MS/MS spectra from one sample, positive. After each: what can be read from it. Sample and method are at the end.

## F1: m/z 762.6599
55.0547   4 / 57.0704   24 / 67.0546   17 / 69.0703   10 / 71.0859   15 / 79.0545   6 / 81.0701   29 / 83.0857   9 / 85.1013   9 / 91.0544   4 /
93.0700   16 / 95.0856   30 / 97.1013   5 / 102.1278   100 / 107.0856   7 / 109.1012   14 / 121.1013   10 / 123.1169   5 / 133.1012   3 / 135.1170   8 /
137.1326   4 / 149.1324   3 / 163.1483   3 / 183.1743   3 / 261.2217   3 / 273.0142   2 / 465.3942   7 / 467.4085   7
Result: Composition C47H88NO6+; not identified further. Retention 8.0 min.
Peak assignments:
  55.0547: C4H7+
  57.0704: C4H9+
  67.0546: C5H7+
  69.0703: C5H9+
  71.0859: C5H11+
  79.0545: C6H7+
  81.0701: C6H9+
  83.0857: C6H11+
  85.1013: C6H13+
  93.0700: C7H9+
  95.0856: C7H11+
  97.1013: C7H13+
  107.0856: C8H11+
  109.1012: C8H13+
  121.1013: C9H13+
  123.1169: C9H15+
  135.1170: C10H15+
  465.3942: C29H53O4+
  467.4085: C29H55O4+

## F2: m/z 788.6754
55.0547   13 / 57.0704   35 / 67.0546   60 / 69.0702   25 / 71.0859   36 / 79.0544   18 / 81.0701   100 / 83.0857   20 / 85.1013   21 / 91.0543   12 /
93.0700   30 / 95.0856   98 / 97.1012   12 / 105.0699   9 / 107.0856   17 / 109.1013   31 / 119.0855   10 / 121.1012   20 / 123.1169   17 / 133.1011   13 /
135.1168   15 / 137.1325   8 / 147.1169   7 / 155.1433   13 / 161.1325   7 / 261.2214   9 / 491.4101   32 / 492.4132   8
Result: Composition C47H91NNaO6+; not identified further. This ion alone may not settle the call. Retention 7.6 min.
Peak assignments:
  55.0547: C4H7+
  57.0704: C4H9+
  67.0546: C5H7+
  69.0702: C5H9+
  71.0859: C5H11+
  79.0544: C6H7+
  81.0701: C6H9+
  83.0857: C6H11+
  85.1013: C6H13+
  91.0543: C7H7+
  93.0700: C7H9+
  95.0856: C7H11+
  97.1012: C7H13+
  105.0699: C8H9+
  107.0856: C8H11+
  109.1013: C8H13+
  119.0855: C9H11+
  121.1012: C9H13+
  123.1169: C9H15+
  133.1011: C10H13+
  135.1168: C10H15+
  137.1325: C10H17+
  147.1169: C11H15+
  155.1433: C10H19O+
  161.1325: C12H17+
  261.2214: C18H29O+
  491.4101: C31H55O4+

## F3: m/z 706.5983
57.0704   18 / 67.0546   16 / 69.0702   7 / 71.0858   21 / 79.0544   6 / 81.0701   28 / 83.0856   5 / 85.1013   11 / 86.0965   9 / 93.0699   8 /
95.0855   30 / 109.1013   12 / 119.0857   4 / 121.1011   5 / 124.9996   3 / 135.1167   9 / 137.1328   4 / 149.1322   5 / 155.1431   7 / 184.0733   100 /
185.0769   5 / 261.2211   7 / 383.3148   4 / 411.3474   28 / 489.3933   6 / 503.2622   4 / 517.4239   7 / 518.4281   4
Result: Lipid: TG 40:3 (C43H76O6, [M+NH4]+). Retention 7.3 min.
Peak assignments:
  57.0704: C4H9+
  67.0546: C5H7+
  69.0702: C5H9+
  71.0858: C5H11+
  79.0544: C6H7+
  81.0701: C6H9+
  83.0856: C6H11+
  85.1013: C6H13+
  93.0699: C7H9+
  95.0855: C7H11+
  109.1013: C8H13+
  121.1011: C9H13+
  135.1167: C10H15+
  149.1322: C11H17+
  155.1431: C10H19O+
  261.2211: C18H29O+
  383.3148: C23H43O4+
  411.3474: C25H47O4+
  489.3933: C31H53O4+

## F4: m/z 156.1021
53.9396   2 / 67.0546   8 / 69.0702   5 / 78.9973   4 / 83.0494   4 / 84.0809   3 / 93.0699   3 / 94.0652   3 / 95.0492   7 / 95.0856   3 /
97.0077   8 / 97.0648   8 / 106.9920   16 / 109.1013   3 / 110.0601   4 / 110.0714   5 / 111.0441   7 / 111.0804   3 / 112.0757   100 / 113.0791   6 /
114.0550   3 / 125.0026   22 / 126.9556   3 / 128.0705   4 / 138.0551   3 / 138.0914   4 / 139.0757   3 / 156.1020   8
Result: Composition C8H14NO2+; not identified further. Retention 0.7 min.
Ranked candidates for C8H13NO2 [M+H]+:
  2-(7-oxoazepan-2-yl)acetaldehyde, O=CCC1CCCCC(=O)N1 7%
  2-[(2S,4S)-4-methyl-6-oxopiperidin-2-yl]acetaldehyde, CC1CC(=O)NC(CC=O)C1 4%
  not listed 89%
Peak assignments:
  67.0546: C5H7+ (C3H7NO2 lost)
  69.0702: C5H9+ (C3H5NO2 lost)
  95.0492: C6H7O+ (C2H7NO lost)
  97.0648: C6H9O+ (C2H5NO lost)
  110.0601: C6H8NO+ (C2H6O lost)
  111.0441: C6H7O2+ (C2H7N lost)
  112.0757: C6H10NO+ (C2H4O lost)
  128.0705: C6H10NO2+ (C2H4 lost)
  138.0914: C8H12NO+ (H2O lost)
  156.1020: C8H14NO2+ (precursor)

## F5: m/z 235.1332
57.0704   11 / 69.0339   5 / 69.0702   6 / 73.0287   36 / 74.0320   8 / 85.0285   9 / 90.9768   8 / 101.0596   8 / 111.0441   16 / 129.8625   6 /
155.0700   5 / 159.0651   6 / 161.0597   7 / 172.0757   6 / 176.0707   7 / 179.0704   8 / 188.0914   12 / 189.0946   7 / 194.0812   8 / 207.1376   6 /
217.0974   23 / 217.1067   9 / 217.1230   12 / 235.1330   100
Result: Composition C14H19O3+; not identified further. Retention 4.6 min.
Ranked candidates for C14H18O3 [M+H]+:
  Stiripentol, CC(C)(C)C(O)C=Cc1ccc2c(c1)OCO2 39%
  not listed 61%
Peak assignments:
  57.0704: C4H9+ (C10H10O3 lost)
  69.0339: C4H5O+ (C10H14O2 lost)
  69.0702: C5H9+ (C9H10O3 lost)
  73.0287: C3H5O2+ (C11H14O lost)
  85.0285: C4H5O2+ (C10H14O lost)
  101.0596: C5H9O2+ (C9H10O lost)
  111.0441: C6H7O2+ (C8H12O lost)
  155.0700: C8H11O3+ (C6H8 lost)
  161.0597: C10H9O2+ (C4H10O lost)
  179.0704: C10H11O3+ (C4H8 lost)
  207.1376: C13H19O2+ (CO lost)
  217.1230: C14H17O2+ (H2O lost)
  235.1330: C14H19O3+ (precursor)

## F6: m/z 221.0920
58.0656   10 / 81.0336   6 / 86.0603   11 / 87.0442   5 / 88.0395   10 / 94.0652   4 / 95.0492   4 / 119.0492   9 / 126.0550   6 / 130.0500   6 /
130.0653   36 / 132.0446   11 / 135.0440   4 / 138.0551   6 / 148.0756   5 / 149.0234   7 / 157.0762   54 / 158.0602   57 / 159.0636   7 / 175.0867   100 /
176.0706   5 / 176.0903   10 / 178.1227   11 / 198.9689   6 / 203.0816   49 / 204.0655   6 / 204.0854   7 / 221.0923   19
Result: Ion C11H13N2O3+, likely [M+H]+ of C11H12N2O3; structure open. Retention 0.4 min.
Ranked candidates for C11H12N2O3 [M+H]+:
  Oxindolylalanine, NC(CC1C(=O)Nc2ccccc21)C(=O)O 28%
  O=CC1CC2(O)c3ccccc3NC2(O)N1 6%
  not listed 66%
Peak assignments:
  58.0656: C3H8N+ (C8H5NO3 lost)
  81.0336: C5H5O+ (C6H8N2O2 lost)
  86.0603: C4H8NO+ (C7H5NO2 lost)
  87.0442: C4H7O2+ (C7H6N2O lost)
  88.0395: C3H6NO2+ (C8H7NO lost)
  94.0652: C6H8N+ (C5H5NO3 lost)
  95.0492: C6H7O+ (C5H6N2O2 lost)
  119.0492: C8H7O+ (C3H6N2O2 lost)
  126.0550: C6H8NO2+ (C5H5NO lost)
  130.0500: C5H8NO3+ (C6H5N lost)
  130.0653: C9H8N+ (C2H5NO3 lost)
  132.0446: C8H6NO+ (C3H7NO2 lost)
  138.0551: C7H8NO2+ (C4H5NO lost)
  148.0756: C9H10NO+ (C2H3NO2 lost)
  149.0234: C8H5O3+ (C3H8N2 lost)
  157.0762: C10H9N2+ (CH2O2 + H2O lost)
  158.0602: C10H8NO+ (CH5NO2 lost)
  175.0867: C10H11N2O+ (CH2O2 lost)
  176.0706: C10H10NO2+ (CH3NO lost)
  203.0816: C11H11N2O2+ (H2O lost)
  204.0655: C11H10NO3+ (NH3 lost)
  221.0923: C11H13N2O3+ (precursor)

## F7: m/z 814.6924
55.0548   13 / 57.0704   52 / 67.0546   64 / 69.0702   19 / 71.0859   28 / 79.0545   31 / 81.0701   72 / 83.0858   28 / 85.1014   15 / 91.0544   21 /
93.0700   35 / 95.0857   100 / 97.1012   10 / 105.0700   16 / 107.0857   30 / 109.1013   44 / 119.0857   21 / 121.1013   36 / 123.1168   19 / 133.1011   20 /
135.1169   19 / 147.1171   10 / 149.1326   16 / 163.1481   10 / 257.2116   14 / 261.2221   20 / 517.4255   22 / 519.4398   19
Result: Composition C49H93NNaO6+; not identified further. This ion alone may not settle the call. Retention 8.0 min.
Peak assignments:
  55.0548: C4H7+
  57.0704: C4H9+
  67.0546: C5H7+
  69.0702: C5H9+
  71.0859: C5H11+
  79.0545: C6H7+
  81.0701: C6H9+
  83.0858: C6H11+
  85.1014: C6H13+
  91.0544: C7H7+
  93.0700: C7H9+
  95.0857: C7H11+
  97.1012: C7H13+
  105.0700: C8H9+
  107.0857: C8H11+
  109.1013: C8H13+
  119.0857: C9H11+
  121.1013: C9H13+
  123.1168: C9H15+
  133.1011: C10H13+
  135.1169: C10H15+
  147.1171: C11H15+
  149.1326: C11H17+
  163.1481: C12H19+
  257.2116: C15H29O3+
  261.2221: C18H29O+
  517.4255: C33H57O4+

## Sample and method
Species: Homo sapiens
Mass spectrometer: Q Exactive
Run details: material: human milk
